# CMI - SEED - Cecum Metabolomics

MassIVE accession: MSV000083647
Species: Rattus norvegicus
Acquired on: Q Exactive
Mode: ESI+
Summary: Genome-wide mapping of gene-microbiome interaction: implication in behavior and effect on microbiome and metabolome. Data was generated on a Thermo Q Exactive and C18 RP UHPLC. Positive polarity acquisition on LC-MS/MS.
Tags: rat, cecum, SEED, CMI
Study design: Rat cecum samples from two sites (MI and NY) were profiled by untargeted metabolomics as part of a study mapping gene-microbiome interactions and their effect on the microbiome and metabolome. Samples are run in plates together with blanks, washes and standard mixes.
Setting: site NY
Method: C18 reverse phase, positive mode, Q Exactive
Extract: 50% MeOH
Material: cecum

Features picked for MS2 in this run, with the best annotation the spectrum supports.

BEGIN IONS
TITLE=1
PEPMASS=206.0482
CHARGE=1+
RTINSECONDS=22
60.0451 22 C2H6NO+
72.0812 9 C4H10N+
80.0498 10 C5H6N+
84.0448 35 C4H6NO+
84.0812 7 C5H10N+
85.0284 40 C4H5O2+
86.0603 7 C4H8NO+
99.0444 8 C5H7O2+
102.0554 24 C4H8NO2+
114.0372 7 C5H8NS+
132.0414 36
142.0323 100 C6H8NOS+
160.0430 9 C6H10NO2S+
160.0791 9
162.0528 12
188.0367 7 C7H10NO3S+
189.0227 22
206.0482 23 C7H12NO4S+ (precursor)
END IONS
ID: Tentative composition C7H12NO4S+. Likely class: Carboxylic acids and derivatives.

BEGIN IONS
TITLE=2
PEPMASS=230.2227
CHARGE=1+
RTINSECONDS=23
70.0654 18 C4H8N+
72.0810 63 C4H10N+
84.0810 12 C5H10N+
85.0397 3
100.0756 72 C5H10NO+
112.1118 4 C7H14N+
114.0914 13 C6H12NO+
116.0703 4
127.0322 8
142.0865 5
142.1224 100 C8H16NO+
156.1382 10 C9H18NO+
159.1489 14 C8H19N2O+
173.1650 4 C9H21N2O+
186.1056 4
213.1961 43 C12H25N2O+
214.2002 3
230.2222 78 C12H28N3O+ (precursor)
END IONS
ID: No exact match. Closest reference: a known compound, CCCC(=O)NCCCCNCCCN ([M+H]+ 216.2070), shifted by +14.0157 (+CH2). That gives C12H27N3O ([M+H]+). The formula is firmer than the structure.

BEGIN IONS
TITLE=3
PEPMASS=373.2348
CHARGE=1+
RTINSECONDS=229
209.8476 2
355.2238 11 C21H32NaO3+
355.2624 3
373.2345 100 C21H34NaO4+ (precursor)
END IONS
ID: Ion formula C21H34NaO4+; adduct and structure open.
Ranked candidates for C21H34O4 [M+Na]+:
- 7% 5-trans U-46619, CCCCCC(O)C=CC1C2CC(CO2)C1CC=CCCCC(=O)O
- 3% CCCCCC(C)(O)C=CC1CCC(=O)C1CC=CCCCC(=O)O
- 3% CCCCCC(C)(O)C=CC1C(O)=CC(O)C1CC=CCCCC=O
- 87% none of these

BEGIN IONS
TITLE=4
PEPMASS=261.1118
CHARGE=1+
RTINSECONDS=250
51.0729 2
78.9165 2
91.0544 3 C7H7+
95.0488 2 C6H7O+
113.0598 2 C6H9O2+
119.0490 4 C8H7O+
137.0605 3 C8H9O2+
147.0440 3 C9H7O2+
148.0503 2
165.0543 12 C9H9O3+
173.1330 2 C13H17+
199.8718 2
201.1274 2
215.1067 3 C14H15O2+
221.8226 2
243.1010 5 C15H15O3+
261.1117 100 C15H17O4+ (precursor)
END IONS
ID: Ion formula C15H17O4+; adduct and structure open.

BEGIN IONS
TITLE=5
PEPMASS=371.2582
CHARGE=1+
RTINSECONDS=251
81.0698 22 C6H9+
93.0697 9 C7H9+
95.0856 13 C7H11+
107.0854 10 C8H11+
119.0858 9 C9H11+
133.1010 12 C10H13+
143.0862 9 C11H11+
145.1013 8 C11H13+
147.1164 10 C11H15+
159.1169 33 C12H15+
187.1485 8 C14H19+
211.1488 25 C16H19+
225.1628 8 C17H21+
227.1792 44 C17H23+
325.2585 9
335.2353 23 C24H31O+
353.2469 91 C24H33O2+
371.2600 100 C24H35O3+ (precursor)
END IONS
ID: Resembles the [M+H]+ spectrum of 9-acetyl-17-hydroxy-10,14-dimethyl-20-oxahexacyclo[11.9.0.0<2,10>.0<4,9>.0<14, 19>.0<19,21>]docosane (CC(=O)C12CCCCC1CC1C3CC4OC45CC(O)CCC5(C)C3CCC12C, m/z 387.2894); the precursor differs by -CH4. So [M+H]+ of C24H34O3. Treat the relationship as a lead only.

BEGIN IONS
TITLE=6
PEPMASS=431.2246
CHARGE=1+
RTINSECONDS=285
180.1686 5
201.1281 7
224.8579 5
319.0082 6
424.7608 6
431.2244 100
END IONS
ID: Not annotated.

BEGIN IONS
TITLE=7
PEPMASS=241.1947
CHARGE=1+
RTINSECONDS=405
58.9990 3
70.0738 3
75.9324 4
95.0853 4 C7H11+
145.1010 15 C11H13+
147.1170 4 C11H15+
185.1320 19 C14H17+
241.1942 100 C18H25+ (precursor)
END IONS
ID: Ion formula C18H25+; adduct and structure open.

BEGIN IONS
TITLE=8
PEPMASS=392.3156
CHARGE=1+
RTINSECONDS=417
91.9118 6
107.0491 100 C7H7O+
133.0646 21 C9H9O+
168.1019 68 C9H14NO2+
169.1049 5
392.3159 24 C24H42NO3+ (precursor)
END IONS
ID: Ion C24H42NO3+, likely [M+H]+ of C24H41NO3; structure open. Likely class: Benzene and substituted derivatives.
Ranked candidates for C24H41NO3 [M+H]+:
- 16% CCCCCCCCCCCCCCC(=O)NC(CO)Cc1ccc(O)cc1 (in silico)
- 84% none of these

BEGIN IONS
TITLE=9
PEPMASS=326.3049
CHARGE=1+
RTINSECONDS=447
62.0604 100 C2H8NO+
69.0704 6 C5H9+
134.0042 7
309.2787 12 C20H37O2+
316.0300 7
326.3080 21 C20H40NO2+ (precursor)
END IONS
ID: N-acylethanolamine; NAE 18:1; C20H39NO2; [M+H]+.
